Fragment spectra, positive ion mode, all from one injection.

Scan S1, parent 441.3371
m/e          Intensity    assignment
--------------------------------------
81.0701      51           C6H9+
93.0701      43           C7H9+
95.0855      100          C7H11+
107.0856     63           C8H11+
109.0650     27           C7H9O+
109.1013     54           C8H13+
111.0805     26           C7H11O+
119.0858     44           C9H11+
121.1015     43           C9H13+
123.0806     35           C8H11O+
123.1167     26           C9H15+
125.0963     32
133.1012     74           C10H13+
135.1168     30           C10H15+
145.1011     31           C11H13+
147.1167     48           C11H15+
149.1325     26           C11H17+
159.1171     27           C12H15+
173.1328     31           C13H17+
175.1483     28           C13H19+
187.1480     30           C14H19+
423.3264     27           C29H43O2+
Call: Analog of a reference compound (CC(=CCCC(C)C1CCC2(C)C3=CCC4C(C)(C)C(=O)CCC4(C)C3CCC12C)C(=O)O); mass difference -14.0157, -CH2. (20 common, 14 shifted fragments) That gives C29H44O3 ([M+H]+). Likely change: one CH2 fewer (demethylated form or lower homolog). Treat the relationship as a lead only. RT = 4.3 min

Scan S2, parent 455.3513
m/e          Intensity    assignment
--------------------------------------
80.9480      17
81.0700      21           C6H9+
89.0598      28
93.0700      21           C7H9+
95.0856      52           C7H11+
107.0855     21           C8H11+
109.1012     21           C8H13+
119.0857     19           C9H11+
121.1012     21           C9H13+
123.1169     17           C9H15+
133.1011     18           C10H13+
135.1169     18           C10H15+
137.1326     17           C10H17+
147.1169     18           C11H15+
189.1640     50           C14H21+
191.1794     17           C14H23+
207.1745     100          C14H23O+
229.1593     70           C16H21O+
233.1535     43           C15H21O2+
247.1694     32           C16H23O2+
437.3421     31           C30H45O2+
455.3537     89           precursor
Call: Ion formula C30H47O3+; adduct and structure open. Likely class: Prenol lipids. Estimated probability 1.00. RT = 5.1 min

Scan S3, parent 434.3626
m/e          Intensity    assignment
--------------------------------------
81.0700      22           C6H9+
89.0597      25
93.0698      17           C7H9+
95.0855      31           C7H11+
97.1011      11           C7H13+
105.0698     12           C8H9+
107.0856     20           C8H11+
109.1012     20           C8H13+
119.0856     20           C9H11+
121.1010     21           C9H13+
125.0960     17           C8H13O+
133.0860     13
133.1009     16           C10H13+
135.1169     17           C10H15+
147.1167     20           C11H15+
149.1326     12           C11H17+
161.1326     16           C12H17+
215.1799     12           C16H23+
399.3259     56           C27H43O2+
416.3527     100          C27H46NO2+
417.3561     12
434.3612     18           precursor
Call: Ion formula C27H48NO3+; adduct and structure open. Likely class: Steroids and steroid derivatives. Estimated probability 1.00. RT = 3.7 min

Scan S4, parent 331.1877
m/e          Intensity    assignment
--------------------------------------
57.0704      4            C4H9+
67.0546      6            C5H7+
69.0702      11           C5H9+
81.0700      12           C6H9+
83.0857      11           C6H11+
95.0856      12           C7H11+
97.1012      9            C7H13+
105.0334     7            C7H5O+
107.0854     5            C8H11+
109.1012     10           C8H13+
111.1172     5            C8H15+
119.0854     4            C9H11+
121.1011     6            C9H13+
123.1165     5            C9H15+
133.1012     5            C10H13+
135.1169     6            C10H15+
147.1172     4            C11H15+
149.0598     95           C9H9O2+
149.1326     6            C11H17+
245.2266     10
263.2368     10
331.1877     100          precursor
Call: Ion formula C18H28NaO4+; adduct and structure open. Another ion of the same compound would help confirm this. Estimated probability 0.97. RT = 4.3 min

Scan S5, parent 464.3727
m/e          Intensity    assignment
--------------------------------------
57.0705      30           C4H9+
71.0858      13           C5H11+
80.9481      8
82.9450      9
85.1014      15           C6H13+
89.0599      64
95.0856      8            C7H11+
97.0650      29           C6H9O+
107.0859     9            C8H11+
109.1012     9            C8H13+
133.0860     29
135.1170     9            C10H15+
147.1166     8            C11H15+
177.1124     11
227.1817     8
241.1949     9            C18H25+
379.3012     11           C27H39O+
397.3101     100          C27H41O2+
411.3267     28           C28H43O2+
429.3396     47
430.1992     7
447.3495     8            C28H47O4+
Call: C28H50NO4+; most likely C28H46O4 as [M+NH4]+. No structure assigned. Likely class: Steroids and steroid derivatives. Estimated probability 0.97. RT = 5.5 min

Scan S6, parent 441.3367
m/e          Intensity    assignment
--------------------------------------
69.0703      39           C5H9+
81.0701      34           C6H9+
95.0856      76           C7H11+
107.0856     55           C8H11+
109.1013     77           C8H13+
121.1012     60           C9H13+
133.1012     47           C10H13+
135.1168     33           C10H15+
147.1169     49           C11H15+
149.1326     46           C11H17+
163.1483     50           C12H19+
175.1483     43           C13H19+
177.1638     99           C13H21+
187.1481     71           C14H19+
189.1639     90           C14H21+
191.1429     76           C13H19O+
191.1792     64           C14H23+
201.1633     39           C15H21+
203.1795     100          C15H23+
205.1589     53           C14H21O+
395.3308     93           C28H43O+
441.3352     50           precursor
Call: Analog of Ursolic acid (CC1CCC2(C(=O)O)CCC3(C)C(=CCC4C5(C)CCC(O)C(C)(C)C5CCC43C)C2C1C); mass difference -16.0313, -CH4. (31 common, 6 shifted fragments) So [M+H]+ of C29H44O3. The formula is firmer than the structure. RT = 5.3 min

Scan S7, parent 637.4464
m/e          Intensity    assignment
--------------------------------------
81.0699      39           C6H9+
93.0700      33           C7H9+
95.0855      59           C7H11+
105.0699     51           C8H9+
107.0854     58           C8H11+
109.1013     47           C8H13+
119.0856     57           C9H11+
121.1013     35           C9H13+
123.1167     32           C9H15+
133.1013     44           C10H13+
137.1327     31           C10H17+
145.1013     39           C11H13+
147.1170     28           C11H15+
175.1480     31           C13H19+
189.1639     29           C14H21+
203.1795     37           C15H23+
215.1435     30           C15H19O+
225.1277     31           C16H17O+
229.1582     28           C16H21O+
417.3160     34           C30H41O+
435.3255     37           C30H43O2+
637.4466     100          precursor
Call: Ion formula probably C40H61O6+. Estimated probability 0.56. RT = 5.5 min

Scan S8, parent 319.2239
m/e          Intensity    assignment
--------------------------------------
57.0704      19           C4H9+
69.0705      1
71.0858      15           C5H11+
81.0701      1            C6H9+
83.0857      1
85.1012      10           C6H13+
89.0597      19
95.0490      1            C6H7O+
95.0858      1            C7H11+
99.1166      1            C7H15+
107.0705     1            C4H11O3+
107.0854     1            C8H11+
121.1015     1
133.0862     4
151.0967     9
319.2243     100          precursor
Call: Ion formula C18H32NaO3+; adduct and structure open. Another ion of the same compound would help confirm this. Estimated probability 0.93. RT = 4.7 min

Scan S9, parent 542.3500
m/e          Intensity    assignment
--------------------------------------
59.0496      23           C3H7O+
71.0494      26           C4H7O+
81.0701      32           C6H9+
89.0599      24
93.0700      34           C7H9+
95.0856      32           C7H11+
99.0441      29           C5H7O2+
107.0856     48           C8H11+
109.1014     41           C8H13+
121.1013     33           C9H13+
125.0962     43           C8H13O+
126.0220     55           C2H8NO3S+
127.1117     32           C8H15O+
133.1013     26           C10H13+
135.1168     28           C10H15+
143.1069     27           C8H15O2+
147.1169     31           C11H15+
149.1326     25           C11H17+
159.1171     23           C12H15+
161.1325     27           C12H17+
381.3156     32           C27H41O+
506.3301     100          C29H48NO4S+
Call: Ion formula C29H52NO6S+; adduct and structure open. Likely class: Steroids and steroid derivatives. Estimated probability 1.00. RT = 3.8 min.
Structure candidates for C29H51NO6S [M+H]+, most likely first: 3alpha,7alpha-dihydroxy-5beta-cholestan-26-oyl taurine, CC(CCCC(C)C1CCC2C3C(O)CC4CC(O)CCC4(C)C3CCC12C)C(=O)NCCS(=O)(=O)O 19%; CC(CCCCCC(=O)NCCS(=O)(=O)O)C1CCC2C3CCC4CC(O)CCC4(C)C3CC(O)C12C (in silico) 4%; not listed 77%

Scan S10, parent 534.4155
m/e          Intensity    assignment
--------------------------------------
69.0702      19           C5H9+
71.0858      14           C5H11+
81.0701      28           C6H9+
83.0858      13           C6H11+
93.0699      18           C7H9+
95.0492      14           C6H7O+
95.0856      42           C7H11+
107.0855     38           C8H11+
109.1010     34           C8H13+
121.1012     19           C9H13+
123.1168     13           C9H15+
125.0963     22           C8H13O+
133.1014     13           C10H13+
135.0803     19           C9H11O+
135.1168     14           C10H15+
137.1326     59           C10H17+
145.1008     14           C11H13+
155.1431     39           C10H19O+
247.1698     17           C16H23O2+
435.3256     16           C30H43O2+
453.3368     100          C30H45O3+
471.3471     39           C30H47O4+
Call: Ion formula C32H56NO5+; adduct and structure open. Estimated probability 0.98. RT = 4.1 min

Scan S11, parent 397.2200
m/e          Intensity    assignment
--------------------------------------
67.0546      21           C5H7+
81.0701      27           C6H9+
83.0857      21           C6H11+
93.0699      26           C7H9+
95.0855      31           C7H11+
97.1012      50           C7H13+
99.0442      30           C5H7O2+
107.0855     44           C8H11+
109.0647     22           C7H9O+
109.1013     24           C8H13+
119.0854     22           C9H11+
123.0805     27           C8H11O+
125.0961     100          C8H13O+
127.1118     33           C8H15O+
135.0804     25           C9H11O+
149.0963     24           C10H13O+
153.0910     33           C9H13O2+
155.1068     25           C9H15O2+
189.1122     55           C9H17O4+
209.1172     43           C12H17O3+
227.1280     52           C12H19O4+
397.2197     79           precursor
Call: Ion formula C21H33O7+; adduct and structure open. Another ion of the same compound would help confirm this. Estimated probability 0.92. RT = 3.2 min

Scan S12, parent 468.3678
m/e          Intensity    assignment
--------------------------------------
81.0700      11           C6H9+
93.0699      7            C7H9+
95.0856      13           C7H11+
107.0856     10           C8H11+
109.1012     10           C8H13+
121.1012     10           C9H13+
133.1013     8            C10H13+
135.1169     11           C10H15+
145.1011     7            C11H13+
147.1169     9            C11H15+
149.1327     8
159.1169     6            C12H15+
161.1327     10           C12H17+
163.1481     7
175.1482     7
189.1638     6
215.1796     8            C16H23+
229.1951     5
243.2106     6
397.3102     33           C27H41O2+
415.3209     100          C27H43O3+
416.3239     12
Call: [M+NH4]+ of C27H46O5. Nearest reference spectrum trihydroxycholestanoic acid, CC(CCCC(C)C1CCC2C3C(O)CC4CC(O)CCC4(C)C3CC(O)C12C)C(=O)O; the fit is partial, so an isomer is as likely. Could also be CCC1C(O)C2C(CC(O)C3(C)C(C(C)CC(C)C(=O)O)CCC23)C2(C)CCC(O)CC12. Class: Lipids and lipid-like molecules / Steroids and steroid derivatives. RT = 4.0 min

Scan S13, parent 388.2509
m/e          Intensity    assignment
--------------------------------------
67.0546      4            C5H7+
81.0701      6            C6H9+
87.0443      6            C4H7O2+
89.0598      100
93.0700      7            C7H9+
95.0856      6            C7H11+
97.1013      8            C7H13+
99.0441      5            C5H7O2+
107.0855     9            C8H11+
109.1012     9            C8H13+
119.0857     5            C9H11+
123.0807     6            C8H11O+
125.0962     14           C8H13O+
133.0860     64
137.0964     4            C9H13O+
155.1063     6            C9H15O2+
165.0907     6            C10H13O2+
173.1180     6            C9H17O3+
177.1125     18
183.1019     8            C10H15O3+
189.1122     11           C9H17O4+
371.2275     19
Call: Formula only (level 4): ion C20H38NO4S+; adduct uncertain. RT = 3.2 min

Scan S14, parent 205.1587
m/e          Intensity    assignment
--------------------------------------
56.9653      9
60.0449      30
71.0495      12           C4H7O+
73.0287      15
81.0702      9            C6H9+
93.0700      8            C7H9+
95.0856      20           C7H11+
96.0445      18
97.0284      17
105.0699     22           C8H9+
107.0856     10           C8H11+
113.0961     24           C7H13O+
113.9640     7
114.0551     25
119.0855     8            C9H11+
121.1011     8            C9H13+
126.0549     10
131.0854     11           C10H11+
145.1012     24           C11H13+
147.1169     34           C11H15+
187.1482     40           C14H19+
205.1589     100          precursor
Call: Ion formula C14H21O+; adduct and structure open. Estimated probability 0.99. RT = 3.3 min.
Structure candidates for C14H20O [M+H]+, most likely first: 6,7,7-trimethyltricyclo[6.2.1.01,5]undec-5-en-2-one, CC1=C2CCC(=O)C23CCC(C3)C1(C)C 14%; C=C1C2CCC(=O)C23CCC(C3)C1(C)C 8%; 12-nor-Preziza-7(15)-en-2-one, C=C1C2CCC3(C2)C(=O)CCC3C1(C)C 8%; not listed 70%

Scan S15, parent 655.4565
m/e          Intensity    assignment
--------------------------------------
69.0702      34           C5H9+
71.0859      29           C5H11+
81.0701      50           C6H9+
83.0856      37           C6H11+
95.0855      87           C7H11+
97.1012      26           C7H13+
105.0699     31           C8H9+
107.0855     56           C8H11+
109.1011     65           C8H13+
121.1013     42           C9H13+
123.1166     28           C9H15+
133.1009     25           C10H13+
137.1326     85           C10H17+
155.1430     100          C10H19O+
173.0960     29           C12H13O+
215.1432     32           C15H19O+
229.1590     42           C16H21O+
241.1588     27           C17H21O+
253.1947     55           C19H25+
281.1892     24           C20H25O+
435.3256     50           C30H43O2+
453.3363     31           C30H45O3+
Call: Ion formula probably C40H63O7+. Estimated probability 0.79. RT = 5.5 min

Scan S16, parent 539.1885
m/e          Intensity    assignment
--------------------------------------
59.0497      5            C3H7O+
81.0700      7            C6H9+
93.0699      10           C7H9+
95.0856      7            C7H11+
99.0439      5            C5H7O2+
105.0700     3            C8H9+
107.0856     13           C8H11+
109.0650     6            C7H9O+
109.1015     8            C8H13+
111.0805     6            C7H11O+
119.0856     7            C9H11+
121.1014     7            C9H13+
123.0805     6            C8H11O+
125.0961     9            C8H13O+
127.0753     6            C7H11O2+
127.1114     6            C8H15O+
133.1014     8            C10H13+
145.1014     6            C11H13+
151.1125     6            C10H15O+
163.1120     6            C11H15O+
283.2822     5
539.1888     100          precursor
Call: C27H32NaO10+; most likely C27H32O10 as [M+Na]+. No structure assigned. Likely class: Benzene and substituted derivatives. Another ion of the same compound would help confirm this. Estimated probability 0.91. RT = 4.3 min

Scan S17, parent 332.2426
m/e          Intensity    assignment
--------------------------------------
67.0545      22           C5H7+
81.0700      46           C6H9+
83.0857      15           C6H11+
93.0699      15           C7H9+
95.0855      52           C7H11+
97.1012      18           C7H13+
107.0855     17           C8H11+
109.1012     33           C8H13+
121.1012     35           C9H13+
123.1169     18           C9H15+
125.0962     34           C8H13O+
135.1169     30           C10H15+
139.0754     45           C8H11O2+
149.0600     35           C9H9O2+
153.0909     21           C9H13O2+
189.1122     16           C9H17O4+
201.1638     82           C15H21+
219.1745     82           C15H23O+
237.1851     27           C15H25O2+
251.2004     100          C16H27O2+
265.1795     34           C16H25O3+
297.2052     16           C17H29O4+
Call: C17H34NO5+; most likely C17H30O5 as [M+NH4]+. No structure assigned. Estimated probability 0.97. RT = 3.7 min

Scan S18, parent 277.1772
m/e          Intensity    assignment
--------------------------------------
67.0546      4            C5H7+
69.0702      5            C5H9+
71.0860      3            C5H11+
79.0545      4            C6H7+
81.0701      7            C6H9+
93.0699      9            C7H9+
95.0857      7            C7H11+
99.0804      3            C6H11O+
105.0700     4            C8H9+
107.0856     8            C8H11+
109.0649     3            C7H9O+
109.1013     4            C8H13+
119.0855     3            C9H11+
121.1012     8            C9H13+
125.0961     10           C8H13O+
133.1012     4            C10H13+
135.1169     5            C10H15+
145.1012     3            C11H13+
147.1167     3            C11H15+
149.1326     5            C11H17+
161.1323     3            C12H17+
277.1773     100          precursor
Call: Ion formula C15H26NaO3+; adduct and structure open. Another ion of the same compound would help confirm this. Estimated probability 0.91. RT = 3.6 min

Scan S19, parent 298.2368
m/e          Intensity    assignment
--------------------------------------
55.0547      2
67.0545      3
69.0702      4            C5H9+
70.0654      3
81.0700      4            C6H9+
83.0857      3
87.0441      23           C4H7O2+
93.0699      2
95.0854      6            C7H11+
100.1119     4            C6H14N+
109.1012     4            C8H13+
112.1121     4            C7H14N+
114.1278     3
150.1276     2
175.0965     4
238.2164     12           C15H28NO+
248.2007     4            C16H26NO+
266.2110     12           C16H28NO2+
270.2425     74           C16H32NO2+
271.2457     6
280.2268     9            C17H30NO2+
298.2371     100          precursor
Call: Ion formula probably C17H32NO3+. Estimated probability 0.78. RT = 4.5 min

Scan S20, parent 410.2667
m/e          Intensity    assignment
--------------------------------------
55.0548      3
69.0703      5            C5H9+
81.0701      3
83.0858      3
84.0809      11           C5H10N+
93.0697      3
95.0856      6            C7H11+
97.1013      4
99.0440      4
107.0856     3
109.0648     3
109.1012     3
119.0857     3
127.0756     3
155.0107     7            C3H8O5P+
238.2530     100          C16H32N+
239.2564     9
256.2635     47           C16H34NO+
257.2668     4
336.2303     6            C16H35NO4P+
392.2555     22           C19H39NO5P+
410.2662     26           precursor
Call: Lipid LPE O-14:1 (C19H40NO6P, [M+H]+); chains and positions are not fixed. Estimated probability 0.92. RT = 4.0 min

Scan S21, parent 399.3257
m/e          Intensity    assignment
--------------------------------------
73.0287      18
81.0700      28           C6H9+
89.0598      18
95.0856      35           C7H11+
107.0855     21           C8H11+
109.1012     29           C8H13+
119.0856     14           C9H11+
121.1012     23           C9H13+
133.1012     16           C10H13+
135.1168     26           C10H15+
147.1169     22           C11H15+
149.1326     20           C11H17+
161.1325     23           C12H17+
175.1482     17           C13H19+
189.1638     14           C14H21+
201.1638     13           C15H21+
215.1797     25           C16H23+
229.1953     14           C17H25+
243.2107     15           C18H27+
263.2004     14           C17H27O2+
289.2160     14           C19H29O2+
399.3260     100          precursor
Call: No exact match. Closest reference: ChenoDeoxyCholic acid, CC(CCC(=O)O)C1CCC2C3C(O)CC4CC(O)CCC4(C)C3CCC12C ([M+H-2H2O]+ 357.2788), shifted by +42.0470 (+C3H6). 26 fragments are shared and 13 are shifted. Ion formula C27H43O2+. The scaffold is a hypothesis. RT = 4.7 min

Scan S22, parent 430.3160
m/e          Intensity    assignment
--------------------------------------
71.0495      11           C4H7O+
85.0649      13           C5H9O+
93.0699      10           C7H9+
99.0441      17           C5H7O2+
107.0856     16           C8H11+
109.1012     15           C8H13+
123.0805     10           C8H11O+
125.0962     100          C8H13O+
127.1117     25           C8H15O+
133.1011     11           C10H13+
151.1118     12           C10H15O+
155.1068     18           C9H15O2+
165.1277     17           C11H17O+
183.1384     10           C11H19O2+
189.1272     15           C13H17O+
193.1587     12           C13H21O+
207.1381     11           C13H19O2+
221.1539     19           C14H21O2+
265.1793     12
359.2585     24           C23H35O3+
377.2692     53           C23H37O4+
395.2801     45           C23H39O5+
Call: C23H44NO6+; most likely C23H40O6 as [M+NH4]+. No structure assigned. Estimated probability 0.90. RT = 3.5 min

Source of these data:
Source given for the study: environmental samples
MS platform: Q Exactive
Preparation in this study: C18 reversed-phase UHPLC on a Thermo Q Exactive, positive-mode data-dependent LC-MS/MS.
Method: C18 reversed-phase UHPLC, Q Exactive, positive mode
Data set: EMP 500 Metabolomics
Keywords: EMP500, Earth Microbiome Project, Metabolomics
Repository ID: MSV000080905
